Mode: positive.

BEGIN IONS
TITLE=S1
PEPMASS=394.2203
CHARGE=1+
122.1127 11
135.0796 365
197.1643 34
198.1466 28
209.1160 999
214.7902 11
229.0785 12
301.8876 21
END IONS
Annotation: Bisphenol A bis(2,3-dihydroxypropyl) ether, CC(C)(c1ccc(OCC(O)CO)cc1)c1ccc(OCC(O)CO)cc1; C21H28O6, [M+NH4]+. No standard was run. Likely class: Benzene and substituted derivatives. Retention time: 6.2 min.
Structure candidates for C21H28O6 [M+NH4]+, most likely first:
Bisphenol A bis(2,3-dihydroxypropyl) ether, CC(C)(c1ccc(OCC(O)CO)cc1)c1ccc(OCC(O)CO)cc1 0.97
none of these 0.03
Peak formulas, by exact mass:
m/z 209.1160 C12H17O3+ from *C(C)(C)c1ccc(OCC(O)CO)cc1
m/z 135.0796 C9H11O+

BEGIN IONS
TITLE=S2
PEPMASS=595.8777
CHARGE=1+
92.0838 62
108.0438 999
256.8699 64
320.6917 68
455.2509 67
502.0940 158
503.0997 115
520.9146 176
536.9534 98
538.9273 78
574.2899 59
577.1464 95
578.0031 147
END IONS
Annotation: Unknown. Retention time: 6.8 min.

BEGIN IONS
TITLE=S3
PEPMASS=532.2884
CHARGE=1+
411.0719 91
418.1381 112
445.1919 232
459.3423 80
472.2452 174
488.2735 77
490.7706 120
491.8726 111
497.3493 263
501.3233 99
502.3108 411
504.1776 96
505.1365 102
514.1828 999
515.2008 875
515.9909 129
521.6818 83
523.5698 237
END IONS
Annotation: Unassigned. Retention time: 7.4 min.

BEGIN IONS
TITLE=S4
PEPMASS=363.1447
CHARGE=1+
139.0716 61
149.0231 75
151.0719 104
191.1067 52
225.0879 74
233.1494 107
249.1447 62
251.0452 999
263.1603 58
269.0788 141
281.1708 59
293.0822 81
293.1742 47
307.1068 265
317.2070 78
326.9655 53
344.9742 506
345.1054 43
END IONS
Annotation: No confident match or formula. Retention time: 8.3 min.

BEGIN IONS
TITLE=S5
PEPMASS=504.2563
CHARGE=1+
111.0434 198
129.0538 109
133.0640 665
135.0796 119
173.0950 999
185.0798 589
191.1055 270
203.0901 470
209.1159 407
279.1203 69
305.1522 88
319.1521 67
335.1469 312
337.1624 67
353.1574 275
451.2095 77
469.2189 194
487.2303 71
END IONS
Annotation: Ion C27H38NO8+, likely [M+NH4]+ of C27H34O8; structure open. Retention time: 9.4 min.
Structure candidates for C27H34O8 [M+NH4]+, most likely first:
CC(C)(c1ccc(OCC(O)COC(=O)CCCCC(=O)O)cc1)c1ccc(OCC2CO2)cc1 (in silico) 0.18
none of these 0.82
Peak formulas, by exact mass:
m/z 487.2303 C27H35O8+
m/z 469.2189 C27H33O7+
m/z 451.2095 C27H31O6+
m/z 353.1574 C18H25O7+
m/z 337.1624 C18H25O6+
m/z 335.1469 C18H23O6+
m/z 319.1521 C18H23O5+
m/z 279.1203 C15H19O5+
m/z 209.1159 C12H17O3+
m/z 203.0901 C9H15O5+
m/z 191.1055 C12H15O2+
m/z 185.0798 C9H13O4+
m/z 173.0950 C12H13O+
m/z 135.0796 C9H11O+
m/z 133.0640 C9H9O+
m/z 129.0538 C6H9O3+
m/z 111.0434 C6H7O2+

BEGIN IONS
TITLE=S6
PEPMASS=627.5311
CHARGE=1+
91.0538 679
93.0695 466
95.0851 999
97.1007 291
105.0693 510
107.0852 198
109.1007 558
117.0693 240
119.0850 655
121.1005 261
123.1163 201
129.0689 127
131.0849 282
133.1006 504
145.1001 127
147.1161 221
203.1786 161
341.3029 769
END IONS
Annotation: Ion C41H71O4+, likely [M+H-H2O]+ of C41H72O5; structure open. Likely class: Glycerolipids. Retention time: 10.1 min.
Peak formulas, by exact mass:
m/z 341.3029 C21H41O3+
m/z 203.1786 C15H23+
m/z 147.1161 C11H15+
m/z 145.1001 C11H13+
m/z 133.1006 C10H13+
m/z 131.0849 C10H11+
m/z 129.0689 C10H9+
m/z 123.1163 C9H15+
m/z 121.1005 C9H13+
m/z 119.0850 C9H11+
m/z 117.0693 C9H9+
m/z 109.1007 C8H13+
m/z 107.0852 C8H11+
m/z 105.0693 C8H9+
m/z 97.1007 C7H13+
m/z 95.0851 C7H11+
m/z 93.0695 C7H9+
m/z 91.0538 C7H7+

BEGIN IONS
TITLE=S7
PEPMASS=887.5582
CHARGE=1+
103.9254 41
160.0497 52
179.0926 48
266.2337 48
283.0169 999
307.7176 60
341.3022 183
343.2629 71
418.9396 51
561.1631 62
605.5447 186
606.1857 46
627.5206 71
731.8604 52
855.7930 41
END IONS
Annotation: Ion C45H85NaO13P+, likely [M+Na]+ of C45H85O13P; structure open. Likely class: Glycerophospholipids. Retention time: 11.0 min.
Peak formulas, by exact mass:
m/z 605.5447 C37H74NaO4+
m/z 341.3022 C21H41O3+
m/z 283.0169 C6H13NaO9P+

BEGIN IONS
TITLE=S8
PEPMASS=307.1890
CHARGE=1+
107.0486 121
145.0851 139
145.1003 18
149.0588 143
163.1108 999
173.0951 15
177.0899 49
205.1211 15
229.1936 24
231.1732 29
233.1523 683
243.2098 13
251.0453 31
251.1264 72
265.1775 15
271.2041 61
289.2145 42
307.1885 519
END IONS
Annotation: Composition C18H27O4+; not identified further. Retention time: 12.1 min.
Peak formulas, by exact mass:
m/z 307.1885 C18H27O4+ precursor
m/z 251.1264 C14H19O4+
m/z 233.1523 C15H21O2+
m/z 177.0899 C11H13O2+
m/z 163.1108 C11H15O+
m/z 149.0588 C9H9O2+
m/z 145.0851 C7H13O3+
m/z 107.0486 C7H7O+

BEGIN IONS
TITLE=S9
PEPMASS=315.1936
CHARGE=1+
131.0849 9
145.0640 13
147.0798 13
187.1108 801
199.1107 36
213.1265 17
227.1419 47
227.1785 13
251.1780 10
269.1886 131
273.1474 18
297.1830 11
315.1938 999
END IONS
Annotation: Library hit: 1,4a-dimethyl-9-oxo-7-propan-2-yl-3,4,10,10a-tetrahydro-2H-phenanthrene-1-carboxylic acid; C20H26O3; [M+H]+; CC(C)c1ccc2c(c1)C(=O)CC1C(C)(C(=O)O)CCCC21C. A positional isomer or stereoisomer could give the same spectrum. (Lipids and lipid-like molecules / Prenol lipids). Retention time: 12.9 min.
Peak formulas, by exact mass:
m/z 315.1938 C20H27O3+ precursor
m/z 273.1474 C17H21O3+
m/z 269.1886 C19H25O+
m/z 251.1780 C19H23+
m/z 227.1785 C17H23+
m/z 227.1419 C16H19O+
m/z 213.1265 C15H17O+
m/z 199.1107 C14H15O+
m/z 187.1108 C13H15O+
m/z 147.0798 C10H11O+
m/z 145.0640 C10H9O+
m/z 131.0849 C10H11+

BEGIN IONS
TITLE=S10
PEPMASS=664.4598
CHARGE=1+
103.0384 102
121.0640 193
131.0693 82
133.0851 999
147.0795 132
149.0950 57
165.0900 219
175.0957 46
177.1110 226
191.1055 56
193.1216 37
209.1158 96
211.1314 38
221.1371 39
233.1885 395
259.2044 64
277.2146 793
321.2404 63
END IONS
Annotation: Ion C34H66NO11+, likely [M+NH4]+ of C34H62O11; structure open. Likely class: Benzene and substituted derivatives. Retention time: 13.4 min.
Structure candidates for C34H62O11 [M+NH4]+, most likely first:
Oxtoxynol-10, CC(C)(C)CC(C)(C)c1ccc(OCCOCCOCCOCCOCCOCCOCCOCCOCCOCCO)cc1 0.47
CCCCCCCCc1ccc(OCCOCCOCCOCCOCCOCCOCCOCCOCCOCCO)cc1 0.09
CCCCCC(C)(C)c1ccc(OCCOCCOCCOCCOCCOCCOCCOCCOCCOCCO)cc1 0.03
none of these 0.41
Peak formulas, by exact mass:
m/z 321.2404 C20H33O3+
m/z 277.2146 C18H29O2+
m/z 259.2044 C18H27O+
m/z 233.1885 C16H25O+
m/z 209.1158 C12H17O3+
m/z 191.1055 C12H15O2+
m/z 177.1110 C8H17O4+
m/z 175.0957 C8H15O4+
m/z 165.0900 C10H13O2+
m/z 149.0950 C10H13O+
m/z 147.0795 C10H11O+
m/z 133.0851 C6H13O3+
m/z 131.0693 C6H11O3+
m/z 121.0640 C8H9O+
m/z 103.0384 C4H7O3+

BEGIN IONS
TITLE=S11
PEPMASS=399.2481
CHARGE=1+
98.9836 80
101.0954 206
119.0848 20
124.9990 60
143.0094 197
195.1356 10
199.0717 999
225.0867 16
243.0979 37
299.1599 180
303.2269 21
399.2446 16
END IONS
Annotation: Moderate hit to Tri(butoxyethyl)phosphate, CCCCOCCOP(=O)(OCCOCCCC)OCCOCCCC; C18H39O7P as [M+H]+. The formula is firmer than the structure. Class: Organic phosphoric acids and derivatives. Retention time: 14.0 min.
Peak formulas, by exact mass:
m/z 399.2446 C18H40O7P+ precursor
m/z 299.1599 C12H28O6P+
m/z 243.0979 C8H20O6P+
m/z 225.0867 C8H18O5P+
m/z 199.0717 C6H16O5P+
m/z 143.0094 C2H8O5P+
m/z 124.9990 C2H6O4P+
m/z 101.0954 C6H13O+
m/z 98.9836 H4O4P+

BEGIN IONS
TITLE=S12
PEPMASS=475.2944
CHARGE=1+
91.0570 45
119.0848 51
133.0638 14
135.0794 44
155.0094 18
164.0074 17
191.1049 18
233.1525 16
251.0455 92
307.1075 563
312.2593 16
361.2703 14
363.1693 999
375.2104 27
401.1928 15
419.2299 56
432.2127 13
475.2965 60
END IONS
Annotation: Ion C28H44O4P+, likely [M+H]+ of C28H43O4P; structure open. Likely class: Organic phosphoric acids and derivatives. Retention time: 15.0 min.
Structure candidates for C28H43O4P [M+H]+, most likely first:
bis(2,4-ditert-butylphenyl) hydrogen phosphate, CC(C)(C)c1ccc(OP(=O)(O)Oc2ccc(C(C)(C)C)cc2C(C)(C)C)c(C(C)(C)C)c1 0.35
none of these 0.65
Peak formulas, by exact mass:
m/z 475.2965 C28H44O4P+ precursor
m/z 363.1693 C20H28O4P+
m/z 307.1075 C16H20O4P+
m/z 251.0455 C12H12O4P+
m/z 135.0794 C9H11O+
m/z 119.0848 C9H11+

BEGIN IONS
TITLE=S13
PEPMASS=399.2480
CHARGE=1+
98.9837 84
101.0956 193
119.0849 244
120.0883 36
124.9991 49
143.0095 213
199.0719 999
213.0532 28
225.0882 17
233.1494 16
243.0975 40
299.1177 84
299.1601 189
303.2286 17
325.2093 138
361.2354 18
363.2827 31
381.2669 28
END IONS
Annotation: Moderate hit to Tri(butoxyethyl)phosphate, C(COP(=O)(OCCOCCCC)OCCOCCCC)OCCCC; C18H39O7P as [M+H]+. The formula is firmer than the structure. Class: Organic acids and derivatives > Organic phosphoric acids and derivatives. Retention time: 15.1 min.
Peak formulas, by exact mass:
m/z 299.1601 C12H28O6P+
m/z 243.0975 C8H20O6P+
m/z 225.0882 C8H18O5P+
m/z 199.0719 C6H16O5P+
m/z 143.0095 C2H8O5P+
m/z 124.9991 C2H6O4P+
m/z 101.0956 C6H13O+
m/z 98.9837 H4O4P+

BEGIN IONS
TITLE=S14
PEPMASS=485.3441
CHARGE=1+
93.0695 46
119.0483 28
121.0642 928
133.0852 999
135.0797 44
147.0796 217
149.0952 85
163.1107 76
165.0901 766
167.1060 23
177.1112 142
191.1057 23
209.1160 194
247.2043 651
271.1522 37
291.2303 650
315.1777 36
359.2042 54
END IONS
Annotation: Ion C27H49O7+, likely [M+H]+ of C27H48O7; structure open. Likely class: Phenol ethers. Retention time: 15.3 min.
Structure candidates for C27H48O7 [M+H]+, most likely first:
CCCCCCCCCc1ccc(OCCOCCOCCOCCOCCOCCO)cc1 0.44
CCCCCCC(C)(C)c1ccc(OCCOCCOCCOCCOCCOCCO)cc1 0.11
CCCCCCCCCc1ccccc1OCCOCCOCCOCCOCCOCCO 0.09
CCC(C)CCC(CC)c1ccc(OCCOCCOCCOCCOCCOCCO)cc1 0.05
none of these 0.31
Peak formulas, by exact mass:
m/z 359.2042 C18H31O7+
m/z 291.2303 C19H31O2+
m/z 247.2043 C17H27O+
m/z 209.1160 C12H17O3+
m/z 165.0901 C10H13O2+
m/z 163.1107 C11H15O+
m/z 149.0952 C10H13O+
m/z 147.0796 C10H11O+
m/z 135.0797 C9H11O+
m/z 121.0642 C8H9O+
m/z 93.0695 C7H9+

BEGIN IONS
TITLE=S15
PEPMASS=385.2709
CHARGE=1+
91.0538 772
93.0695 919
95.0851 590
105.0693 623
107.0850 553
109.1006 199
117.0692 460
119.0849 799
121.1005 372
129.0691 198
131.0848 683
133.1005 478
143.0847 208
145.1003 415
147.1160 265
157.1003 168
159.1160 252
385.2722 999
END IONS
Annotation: Composition C25H37O3+; not identified further. Retention time: 15.3 min.
Peak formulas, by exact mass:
m/z 385.2722 C25H37O3+ precursor
m/z 159.1160 C12H15+
m/z 157.1003 C12H13+
m/z 147.1160 C11H15+
m/z 145.1003 C11H13+
m/z 143.0847 C11H11+
m/z 133.1005 C10H13+
m/z 131.0848 C10H11+
m/z 129.0691 C10H9+
m/z 121.1005 C9H13+
m/z 119.0849 C9H11+
m/z 117.0692 C9H9+
m/z 109.1006 C8H13+
m/z 107.0850 C8H11+
m/z 105.0693 C8H9+
m/z 95.0851 C7H11+
m/z 93.0695 C7H9+
m/z 91.0538 C7H7+

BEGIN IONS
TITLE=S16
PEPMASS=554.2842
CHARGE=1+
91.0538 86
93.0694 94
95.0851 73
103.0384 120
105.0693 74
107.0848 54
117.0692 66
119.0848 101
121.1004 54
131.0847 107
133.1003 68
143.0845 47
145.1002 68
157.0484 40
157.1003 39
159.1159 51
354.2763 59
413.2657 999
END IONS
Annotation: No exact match. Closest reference: LPE 22:6 ([M+H]+ 526.2928), shifted by +27.9949 (+CO). That gives C28H44NO8P ([M+H]+). The scaffold is a hypothesis. Retention time: 15.6 min.
Peak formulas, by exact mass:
m/z 413.2657 C26H37O4+
m/z 159.1159 C12H15+
m/z 157.1003 C12H13+
m/z 157.0484 C7H9O4+
m/z 145.1002 C11H13+
m/z 143.0845 C11H11+
m/z 133.1003 C10H13+
m/z 131.0847 C10H11+
m/z 121.1004 C9H13+
m/z 119.0848 C9H11+
m/z 117.0692 C9H9+
m/z 107.0848 C8H11+
m/z 105.0693 C8H9+
m/z 95.0851 C7H11+
m/z 93.0694 C7H9+
m/z 91.0538 C7H7+

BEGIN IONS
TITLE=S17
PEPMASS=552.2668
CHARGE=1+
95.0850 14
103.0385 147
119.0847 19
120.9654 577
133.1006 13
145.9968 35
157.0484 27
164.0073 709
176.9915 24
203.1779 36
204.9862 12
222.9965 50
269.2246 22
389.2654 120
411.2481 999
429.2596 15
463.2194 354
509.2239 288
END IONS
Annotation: Ion C26H44NNaO8P+, likely [M+Na]+ of C26H44NO8P; structure open. Likely class: Glycerophospholipids. Retention time: 16.2 min.
Structure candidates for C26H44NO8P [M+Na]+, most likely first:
CCCCCC=CCC=CCC=CCC=CCCCC(=O)OC(COC=O)COP(=O)(O)OCCN (in silico) 0.14
CCCCCC=CCC=CCC=CCC=CCCCC(=O)OCC(COP(=O)(O)OCCN)OC=O (in silico) 0.06
none of these 0.80
Peak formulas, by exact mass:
m/z 509.2239 C24H39NaO8P+
m/z 463.2194 C23H37NaO6P+
m/z 411.2481 C24H36NaO4+
m/z 222.9965 C4H9NaO7P+
m/z 164.0073 C2H8NNaO4P+
m/z 103.0385 C4H7O3+

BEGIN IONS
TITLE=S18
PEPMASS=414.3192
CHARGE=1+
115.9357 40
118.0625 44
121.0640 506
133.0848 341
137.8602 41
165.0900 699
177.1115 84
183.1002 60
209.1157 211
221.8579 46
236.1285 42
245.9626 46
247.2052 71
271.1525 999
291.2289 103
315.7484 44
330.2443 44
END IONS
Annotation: Ion C23H44NO5+, likely [M+NH4]+ of C23H40O5; structure open. Retention time: 16.3 min.
Structure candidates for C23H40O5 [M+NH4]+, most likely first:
CCCCCCC(C)(C)c1ccc(OCCOCCOCCOCCO)cc1 0.30
none of these 0.70
Peak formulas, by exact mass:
m/z 271.1525 C14H23O5+
m/z 209.1157 C12H17O3+
m/z 183.1002 C10H15O3+
m/z 165.0900 C10H13O2+
m/z 121.0640 C8H9O+

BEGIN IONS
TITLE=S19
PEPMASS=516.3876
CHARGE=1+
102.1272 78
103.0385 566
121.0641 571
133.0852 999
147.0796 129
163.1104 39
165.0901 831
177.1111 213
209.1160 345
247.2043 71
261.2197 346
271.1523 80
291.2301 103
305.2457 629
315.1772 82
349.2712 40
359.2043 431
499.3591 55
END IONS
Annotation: Ion C28H54NO7+, likely [M+NH4]+ of C28H50O7; structure open. Retention time: 16.6 min.
Peak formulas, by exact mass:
m/z 499.3591 C28H51O7+
m/z 359.2043 C18H31O7+
m/z 271.1523 C14H23O5+
m/z 261.2197 C18H29O+
m/z 247.2043 C17H27O+
m/z 209.1160 C12H17O3+
m/z 165.0901 C10H13O2+
m/z 147.0796 C10H11O+
m/z 121.0641 C8H9O+
m/z 103.0385 C4H7O3+

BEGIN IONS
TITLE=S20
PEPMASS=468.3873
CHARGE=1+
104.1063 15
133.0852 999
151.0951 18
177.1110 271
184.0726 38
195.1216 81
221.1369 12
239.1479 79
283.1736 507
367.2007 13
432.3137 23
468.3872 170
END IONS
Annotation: Ion C24H54NO7+, likely [M+NH4]+ of C24H50O7; structure open. Likely class: Organooxygen compounds. Retention time: 16.8 min.
Structure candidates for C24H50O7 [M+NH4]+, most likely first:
Hexaethylene glycol monododecyl ether, CCCCCCCCCCCCOCCOCCOCCOCCOCCOCCO 0.30
CCCCCCCCCCC(C)OCCOCCOCCOCCOCCOCCO (in silico) 0.07
CC(C)CC(C)CC(CC(C)C)OCCOCCOCCOCCOCCOCCO 0.07
none of these 0.56
Peak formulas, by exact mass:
m/z 468.3872 C24H54NO7+ precursor
m/z 283.1736 C12H27O7+
m/z 239.1479 C10H23O6+
m/z 195.1216 C8H19O5+

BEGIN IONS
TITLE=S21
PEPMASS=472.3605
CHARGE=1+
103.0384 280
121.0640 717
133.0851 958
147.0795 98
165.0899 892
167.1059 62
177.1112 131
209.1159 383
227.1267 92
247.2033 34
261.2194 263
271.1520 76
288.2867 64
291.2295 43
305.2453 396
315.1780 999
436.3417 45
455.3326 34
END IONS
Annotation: Ion C26H50NO6+, likely [M+NH4]+ of C26H46O6; structure open. Retention time: 17.1 min.
Structure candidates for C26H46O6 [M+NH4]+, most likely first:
CCCCCCCCCCc1ccc(OCCOCCOCCOCCOCCO)cc1 (in silico) 0.15
none of these 0.85
Peak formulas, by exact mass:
m/z 315.1780 C16H27O6+
m/z 271.1520 C14H23O5+
m/z 227.1267 C12H19O4+
m/z 209.1159 C12H17O3+
m/z 167.1059 C10H15O2+
m/z 165.0899 C10H13O2+
m/z 147.0795 C10H11O+
m/z 121.0640 C8H9O+
m/z 103.0384 C4H7O3+

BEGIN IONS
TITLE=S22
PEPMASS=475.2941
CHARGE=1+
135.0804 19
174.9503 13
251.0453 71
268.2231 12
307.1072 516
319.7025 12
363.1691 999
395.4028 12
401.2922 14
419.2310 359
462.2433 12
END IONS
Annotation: Ion C28H44O4P+, likely [M+H]+ of C28H43O4P; structure open. Likely class: Organic phosphoric acids and derivatives. Retention time: 17.1 min.
Structure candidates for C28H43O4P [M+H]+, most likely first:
bis(2,4-ditert-butylphenyl) hydrogen phosphate, CC(C)(C)c1ccc(OP(=O)(O)Oc2ccc(C(C)(C)C)cc2C(C)(C)C)c(C(C)(C)C)c1 0.36
none of these 0.64
Peak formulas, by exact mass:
m/z 419.2310 C24H36O4P+
m/z 363.1691 C20H28O4P+
m/z 307.1072 C16H20O4P+
m/z 251.0453 C12H12O4P+

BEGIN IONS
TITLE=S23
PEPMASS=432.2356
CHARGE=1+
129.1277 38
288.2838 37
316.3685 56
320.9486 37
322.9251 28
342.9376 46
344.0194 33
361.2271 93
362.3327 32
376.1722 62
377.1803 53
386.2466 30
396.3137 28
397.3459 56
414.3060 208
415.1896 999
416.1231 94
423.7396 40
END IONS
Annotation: Unknown. Retention time: 17.8 min.

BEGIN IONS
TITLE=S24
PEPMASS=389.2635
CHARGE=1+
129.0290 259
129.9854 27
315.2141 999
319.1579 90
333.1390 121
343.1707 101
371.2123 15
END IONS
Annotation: Not annotated. Retention time: 18.1 min.

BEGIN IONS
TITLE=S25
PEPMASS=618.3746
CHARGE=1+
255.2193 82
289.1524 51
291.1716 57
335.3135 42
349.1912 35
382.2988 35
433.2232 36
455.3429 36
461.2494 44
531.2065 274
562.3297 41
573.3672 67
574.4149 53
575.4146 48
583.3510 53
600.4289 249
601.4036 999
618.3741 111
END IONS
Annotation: Unassigned. Retention time: 18.3 min.

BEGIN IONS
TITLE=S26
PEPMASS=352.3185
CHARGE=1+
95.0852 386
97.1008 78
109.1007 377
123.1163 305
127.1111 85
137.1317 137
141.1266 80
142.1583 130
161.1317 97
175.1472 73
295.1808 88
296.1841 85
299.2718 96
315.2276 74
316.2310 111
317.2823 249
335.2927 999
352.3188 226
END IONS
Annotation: Composition C22H42NO2+; not identified further. Retention time: 18.6 min.
Peak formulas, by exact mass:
m/z 352.3188 C22H42NO2+ precursor
m/z 335.2927 C22H39O2+
m/z 317.2823 C22H37O+
m/z 299.2718 C22H35+
m/z 175.1472 C13H19+
m/z 161.1317 C12H17+
m/z 142.1583 C9H20N+
m/z 141.1266 C9H17O+
m/z 137.1317 C10H17+
m/z 127.1111 C8H15O+
m/z 123.1163 C9H15+
m/z 109.1007 C8H13+
m/z 97.1008 C7H13+
m/z 95.0852 C7H11+

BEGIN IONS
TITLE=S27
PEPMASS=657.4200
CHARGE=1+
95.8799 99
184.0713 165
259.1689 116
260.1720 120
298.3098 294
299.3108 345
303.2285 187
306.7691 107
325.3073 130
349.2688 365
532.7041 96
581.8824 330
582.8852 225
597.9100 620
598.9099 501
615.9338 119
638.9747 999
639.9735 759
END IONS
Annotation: No confident match or formula. Retention time: 19.0 min.

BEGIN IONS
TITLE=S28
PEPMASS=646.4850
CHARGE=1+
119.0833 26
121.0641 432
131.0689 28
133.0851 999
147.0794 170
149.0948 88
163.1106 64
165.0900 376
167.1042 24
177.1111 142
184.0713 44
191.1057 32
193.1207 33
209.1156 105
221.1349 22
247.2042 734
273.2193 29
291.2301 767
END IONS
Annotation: Ion C35H68NO9+, likely [M+NH4]+ of C35H64O9; structure open. Likely class: Phenol ethers. Retention time: 19.1 min.
Structure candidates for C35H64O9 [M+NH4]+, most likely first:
CCCCCCCCCc1ccc(OCCOCCOCCOCCOCCOCCOCCOCCOCCCC)cc1 0.08
CCCCCCCCCc1ccc(OCCOCCOCCOCCOCCOCCOCCOCCOC(C)(C)C)cc1 (in silico) 0.06
none of these 0.86
Peak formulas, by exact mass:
m/z 291.2301 C19H31O2+
m/z 247.2042 C17H27O+
m/z 209.1156 C12H17O3+
m/z 165.0900 C10H13O2+
m/z 163.1106 C11H15O+
m/z 149.0948 C10H13O+
m/z 147.0794 C10H11O+
m/z 121.0641 C8H9O+

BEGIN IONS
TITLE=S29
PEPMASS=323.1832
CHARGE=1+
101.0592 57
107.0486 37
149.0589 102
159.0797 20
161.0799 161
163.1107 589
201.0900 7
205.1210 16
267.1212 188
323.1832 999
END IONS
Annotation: Ion formula probably C18H27O5+. Retention time: 19.5 min.
Structure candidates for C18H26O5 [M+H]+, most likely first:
CC(C)(C)c1cc(CCC(=O)OCC2(CO)COC2)ccc1O (in silico) 0.14
none of these 0.86
Peak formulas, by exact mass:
m/z 323.1832 C18H27O5+ precursor
m/z 267.1212 C14H19O5+
m/z 163.1107 C11H15O+
m/z 161.0799 C7H13O4+
m/z 149.0589 C9H9O2+
m/z 107.0486 C7H7O+
m/z 101.0592 C5H9O2+

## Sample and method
Source: Homo sapiens
Acquired on: LTQ Orbitrap Velos
Preparation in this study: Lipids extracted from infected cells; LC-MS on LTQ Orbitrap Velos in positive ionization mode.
Treatment: mock infection
Material: cells
Strain: 2B4
Time: 36 h post-infection
Method: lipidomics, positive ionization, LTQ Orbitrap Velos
Dose: MOI 5
Title: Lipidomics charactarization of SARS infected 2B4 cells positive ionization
